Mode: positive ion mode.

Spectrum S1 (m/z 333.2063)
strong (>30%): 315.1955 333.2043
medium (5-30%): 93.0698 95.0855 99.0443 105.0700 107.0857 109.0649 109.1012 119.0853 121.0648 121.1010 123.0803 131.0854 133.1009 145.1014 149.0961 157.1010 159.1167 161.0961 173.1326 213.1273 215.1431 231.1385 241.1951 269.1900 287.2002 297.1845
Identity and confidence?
Ion formula C20H29O4+; adduct and structure open. Estimated probability 1.00. Retention 4.6 min.
Fragment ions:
  m/z 333.2043 C20H29O4+ (precursor)
  m/z 315.1955 C20H27O3+ (loss of H2O)
  m/z 297.1845 C20H25O2+ (loss of 2 H2O)
  m/z 287.2002 C19H27O2+ (loss of CH2O2)
  m/z 269.1900 C19H25O+ (loss of CH2O2 + H2O)
  m/z 241.1951 C18H25+ (loss of C2H4O4)
  m/z 231.1385 C15H19O2+
  m/z 215.1431 C15H19O+
  m/z 213.1273 C15H17O+
  m/z 173.1326 C13H17+
  m/z 161.0961 C11H13O+
  m/z 159.1167 C12H15+
  m/z 157.1010 C12H13+
  m/z 149.0961 C10H13O+
  m/z 145.1014 C11H13+
  m/z 133.1009 C10H13+
  m/z 131.0854 C10H11+
  m/z 123.0803 C8H11O+
  m/z 121.1010 C9H13+
  m/z 121.0648 C8H9O+
  m/z 119.0853 C9H11+
  m/z 109.1012 C8H13+
  m/z 109.0649 C7H9O+
  m/z 107.0857 C8H11+
  m/z 105.0700 C8H9+
  m/z 99.0443 C5H7O2+
  m/z 95.0855 C7H11+
  m/z 93.0698 C7H9+

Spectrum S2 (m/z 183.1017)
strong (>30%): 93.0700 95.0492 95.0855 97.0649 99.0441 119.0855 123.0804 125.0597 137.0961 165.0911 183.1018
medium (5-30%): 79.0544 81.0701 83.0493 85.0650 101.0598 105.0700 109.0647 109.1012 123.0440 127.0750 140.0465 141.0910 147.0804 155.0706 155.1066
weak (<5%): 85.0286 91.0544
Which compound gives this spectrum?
Ion formula C10H15O3+; adduct and structure open. Estimated probability 1.00. Retention 4.6 min.
Fragment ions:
  m/z 183.1018 C10H15O3+ (precursor)
  m/z 165.0911 C10H13O2+ (loss of H2O)
  m/z 155.1066 C9H15O2+ (loss of CO)
  m/z 155.0706 C8H11O3+ (loss of C2H4)
  m/z 147.0804 C10H11O+ (loss of 2 H2O)
  m/z 141.0910 C8H13O2+ (loss of C2H2O)
  m/z 137.0961 C9H13O+ (loss of CH2O2)
  m/z 127.0750 C7H11O2+ (loss of C3H4O)
  m/z 125.0597 C7H9O2+ (loss of C3H6O)
  m/z 123.0804 C8H11O+ (loss of C2H4O2)
  m/z 123.0440 C7H7O2+ (loss of C3H8O)
  m/z 119.0855 C9H11+ (loss of CH2O2 + H2O)
  m/z 109.1012 C8H13+ (loss of C2H2O3)
  m/z 109.0647 C7H9O+ (loss of C3H6O2)
  m/z 105.0700 C8H9+ (loss of C2H6O3)
  m/z 101.0598 C5H9O2+ (loss of C5H6O)
  m/z 99.0441 C5H7O2+ (loss of C5H8O)
  m/z 97.0649 C6H9O+ (loss of C4H6O2)
  m/z 95.0855 C7H11+ (loss of C3H4O3)
  m/z 95.0492 C6H7O+ (loss of C4H8O2)
  m/z 93.0700 C7H9+ (loss of C3H6O3)
  m/z 91.0544 C7H7+ (loss of C3H8O3)
  m/z 85.0650 C5H9O+ (loss of C5H6O2)
  m/z 85.0286 C4H5O2+ (loss of C6H10O)
  m/z 83.0493 C5H7O+
  m/z 81.0701 C6H9+
  m/z 79.0544 C6H7+

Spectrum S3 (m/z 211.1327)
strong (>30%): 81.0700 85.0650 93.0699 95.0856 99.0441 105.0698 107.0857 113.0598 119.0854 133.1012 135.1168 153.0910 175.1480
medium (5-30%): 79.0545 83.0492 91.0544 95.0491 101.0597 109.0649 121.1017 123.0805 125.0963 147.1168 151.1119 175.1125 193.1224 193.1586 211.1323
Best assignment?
Ion formula C12H19O3+; adduct and structure open. Estimated probability 1.00. Retention 4.6 min.
Fragment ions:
  m/z 211.1323 C12H19O3+ (precursor)
  m/z 193.1224 C12H17O2+ (loss of H2O)
  m/z 175.1125 C12H15O+ (loss of 2 H2O)
  m/z 153.0910 C9H13O2+ (loss of C3H6O)
  m/z 151.1119 C10H15O+ (loss of C2H4O2)
  m/z 147.1168 C11H15+ (loss of CH2O2 + H2O)
  m/z 135.1168 C10H15+ (loss of C2H4O3)
  m/z 133.1012 C10H13+ (loss of C2H6O3)
  m/z 125.0963 C8H13O+ (loss of C4H6O2)
  m/z 123.0805 C8H11O+ (loss of C4H8O2)
  m/z 121.1017 C9H13+ (loss of C3H6O3)
  m/z 119.0854 C9H11+ (loss of C3H8O3)
  m/z 113.0598 C6H9O2+ (loss of C6H10O)
  m/z 109.0649 C7H9O+
  m/z 107.0857 C8H11+
  m/z 105.0698 C8H9+
  m/z 101.0597 C5H9O2+
  m/z 99.0441 C5H7O2+
  m/z 95.0856 C7H11+
  m/z 95.0491 C6H7O+
  m/z 93.0699 C7H9+
  m/z 91.0544 C7H7+
  m/z 85.0650 C5H9O+
  m/z 83.0492 C5H7O+
  m/z 81.0700 C6H9+
  m/z 79.0545 C6H7+

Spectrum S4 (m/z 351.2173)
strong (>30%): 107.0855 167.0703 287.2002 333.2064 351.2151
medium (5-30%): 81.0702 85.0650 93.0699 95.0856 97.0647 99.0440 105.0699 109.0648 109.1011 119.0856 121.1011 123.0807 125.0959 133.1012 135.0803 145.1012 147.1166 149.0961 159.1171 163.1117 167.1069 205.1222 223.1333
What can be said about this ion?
Ion formula C20H31O5+; adduct and structure open. Estimated probability 1.00. Retention 4.6 min.
Fragment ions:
  m/z 351.2151 C20H31O5+ (precursor)
  m/z 333.2064 C20H29O4+ (loss of H2O)
  m/z 287.2002 C19H27O2+ (loss of CH2O2 + H2O)
  m/z 223.1333 C13H19O3+
  m/z 205.1222 C13H17O2+
  m/z 167.1069 C10H15O2+
  m/z 167.0703 C9H11O3+
  m/z 163.1117 C11H15O+
  m/z 159.1171 C12H15+
  m/z 149.0961 C10H13O+
  m/z 147.1166 C11H15+
  m/z 145.1012 C11H13+
  m/z 135.0803 C9H11O+
  m/z 133.1012 C10H13+
  m/z 125.0959 C8H13O+
  m/z 123.0807 C8H11O+
  m/z 121.1011 C9H13+
  m/z 119.0856 C9H11+
  m/z 109.1011 C8H13+
  m/z 109.0648 C7H9O+
  m/z 107.0855 C8H11+
  m/z 105.0699 C8H9+
  m/z 99.0440 C5H7O2+
  m/z 97.0647 C6H9O+
  m/z 95.0856 C7H11+
  m/z 93.0699 C7H9+
  m/z 85.0650 C5H9O+
  m/z 81.0702 C6H9+

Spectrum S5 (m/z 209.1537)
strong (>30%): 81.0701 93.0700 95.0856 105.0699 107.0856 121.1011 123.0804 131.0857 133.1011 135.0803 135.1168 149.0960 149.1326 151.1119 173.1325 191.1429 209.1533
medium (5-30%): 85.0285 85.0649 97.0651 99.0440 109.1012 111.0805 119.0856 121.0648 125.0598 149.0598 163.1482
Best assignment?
Ion formula C13H21O2+; adduct and structure open. Estimated probability 1.00. Retention 4.7 min.
Fragment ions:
  m/z 209.1533 C13H21O2+ (precursor)
  m/z 191.1429 C13H19O+ (loss of H2O)
  m/z 173.1325 C13H17+ (loss of 2 H2O)
  m/z 163.1482 C12H19+ (loss of CH2O2)
  m/z 151.1119 C10H15O+ (loss of C3H6O)
  m/z 149.1326 C11H17+ (loss of C2H4O2)
  m/z 149.0960 C10H13O+ (loss of C3H8O)
  m/z 135.1168 C10H15+ (loss of C3H6O2)
  m/z 135.0803 C9H11O+ (loss of C4H10O)
  m/z 133.1011 C10H13+ (loss of C3H8O2)
  m/z 131.0857 C10H11+ (loss of C3H10O2)
  m/z 125.0598 C7H9O2+ (loss of C6H12)
  m/z 123.0804 C8H11O+ (loss of C5H10O)
  m/z 121.1011 C9H13+ (loss of C4H8O2)
  m/z 121.0648 C8H9O+ (loss of C5H12O)
  m/z 119.0856 C9H11+ (loss of C4H10O2)
  m/z 111.0805 C7H11O+ (loss of C6H10O)
  m/z 109.1012 C8H13+
  m/z 107.0856 C8H11+
  m/z 105.0699 C8H9+
  m/z 99.0440 C5H7O2+
  m/z 97.0651 C6H9O+
  m/z 95.0856 C7H11+
  m/z 93.0700 C7H9+
  m/z 85.0649 C5H9O+
  m/z 85.0285 C4H5O2+
  m/z 81.0701 C6H9+

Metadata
Organism listed for the study: Homo sapiens
MS platform: Q Exactive
Preparation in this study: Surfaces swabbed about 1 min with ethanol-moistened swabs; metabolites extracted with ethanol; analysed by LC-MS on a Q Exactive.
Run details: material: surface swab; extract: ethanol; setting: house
Project: Homechem LCMS data
Repository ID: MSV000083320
